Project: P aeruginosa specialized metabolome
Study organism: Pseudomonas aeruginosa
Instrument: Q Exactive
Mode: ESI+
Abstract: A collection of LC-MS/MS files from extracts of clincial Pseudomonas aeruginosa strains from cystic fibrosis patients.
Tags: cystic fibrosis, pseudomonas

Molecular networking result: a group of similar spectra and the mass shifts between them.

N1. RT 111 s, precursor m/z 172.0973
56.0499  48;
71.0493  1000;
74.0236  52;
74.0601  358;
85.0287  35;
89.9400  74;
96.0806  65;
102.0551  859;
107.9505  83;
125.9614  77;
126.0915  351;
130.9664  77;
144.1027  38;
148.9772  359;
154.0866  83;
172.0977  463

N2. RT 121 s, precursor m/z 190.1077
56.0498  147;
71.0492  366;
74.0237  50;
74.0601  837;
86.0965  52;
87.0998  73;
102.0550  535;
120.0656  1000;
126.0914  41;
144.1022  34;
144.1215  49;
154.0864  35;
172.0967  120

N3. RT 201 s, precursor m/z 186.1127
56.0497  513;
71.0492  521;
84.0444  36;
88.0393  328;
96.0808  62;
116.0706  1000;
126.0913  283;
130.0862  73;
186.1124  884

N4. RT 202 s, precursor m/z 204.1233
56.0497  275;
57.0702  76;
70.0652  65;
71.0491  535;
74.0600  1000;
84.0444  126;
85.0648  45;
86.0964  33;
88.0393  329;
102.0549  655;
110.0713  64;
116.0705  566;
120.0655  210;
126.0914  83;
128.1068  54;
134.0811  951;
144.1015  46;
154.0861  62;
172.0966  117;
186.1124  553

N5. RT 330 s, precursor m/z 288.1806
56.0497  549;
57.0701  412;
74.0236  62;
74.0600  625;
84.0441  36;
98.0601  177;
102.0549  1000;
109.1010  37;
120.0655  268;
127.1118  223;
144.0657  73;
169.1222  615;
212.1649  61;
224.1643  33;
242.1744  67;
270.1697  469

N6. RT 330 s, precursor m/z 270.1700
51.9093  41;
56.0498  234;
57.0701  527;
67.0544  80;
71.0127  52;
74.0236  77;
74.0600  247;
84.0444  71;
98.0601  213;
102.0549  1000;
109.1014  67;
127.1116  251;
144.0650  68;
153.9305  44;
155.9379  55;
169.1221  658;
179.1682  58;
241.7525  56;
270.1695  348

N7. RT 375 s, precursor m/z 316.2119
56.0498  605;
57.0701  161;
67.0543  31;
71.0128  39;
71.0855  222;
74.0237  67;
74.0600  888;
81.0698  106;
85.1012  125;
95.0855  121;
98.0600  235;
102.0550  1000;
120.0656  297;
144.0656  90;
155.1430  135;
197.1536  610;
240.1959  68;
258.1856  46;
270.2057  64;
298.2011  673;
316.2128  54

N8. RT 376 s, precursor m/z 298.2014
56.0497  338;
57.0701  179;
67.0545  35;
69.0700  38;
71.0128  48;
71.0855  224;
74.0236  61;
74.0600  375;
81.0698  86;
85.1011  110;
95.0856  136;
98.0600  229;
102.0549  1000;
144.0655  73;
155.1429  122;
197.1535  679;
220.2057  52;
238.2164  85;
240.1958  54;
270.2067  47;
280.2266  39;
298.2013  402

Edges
N7 vs N5: delta m/z 28.0312, +C2H4
N7 vs N8: delta m/z 18.0105, +H2O
N7 vs N2: delta m/z 126.1041, +C8H14O
N5 vs N6: delta m/z 18.0107, +H2O
N4 vs N2: delta m/z 14.0155, +CH2
N2 vs N1: delta m/z 18.0105, +H2O
N4 vs N3: delta m/z 18.0106, +H2O

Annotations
N7: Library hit: C(CCO)(NC(=O)CC(=O)CCCCCCCCC)C(=O)O; C16H29NO5; [M+H]+. Stereochemistry is not determined.
N5: C14H26NO5+; most likely C14H25NO5 as [M+H]+. No structure assigned. Class: Carboxylic acids and derivatives. Confidence 0.99.
N8: Level 2: 3-oxo-C12 homoserine lactone | C16H27NO4 | [M+H]+ | CCCCCCCCCC(=O)CC(=O)NC1CCOC1=O Possibly an in-source product of N7.
N2: Composition C8H16NO4+; not identified further. Class: Carboxylic acids and derivatives. Confidence 1.00.
N6: Composition C14H24NO4+; not identified further. Class: Carboxylic acids and derivatives. Confidence 0.91. Co-elutes with N5, which gives this ion as a fragment: possibly formed in the source.
N4: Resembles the [M+H]+ spectrum of 3-hydroxypentanoyl homoserine (CCC(O)CC(=O)NC(CCO)C(=O)O, m/z 220.1179); the precursor differs by -O. Formula C9H17NO4, [M+H]+. Suggests one oxygen fewer (a deoxy form). Treat the relationship as a lead only.
N1: C8H14NO3+; most likely C8H13NO3 as [M+H]+. No structure assigned.
N3: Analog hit: C4-homoserine lactone | CCCC(=O)NC1CCOC1=O | [M+H]+ | delta +14.0157 | +CH2. So [M+H]+ of C9H15NO3. Treat the relationship as a lead only. Possibly an in-source product of N4.
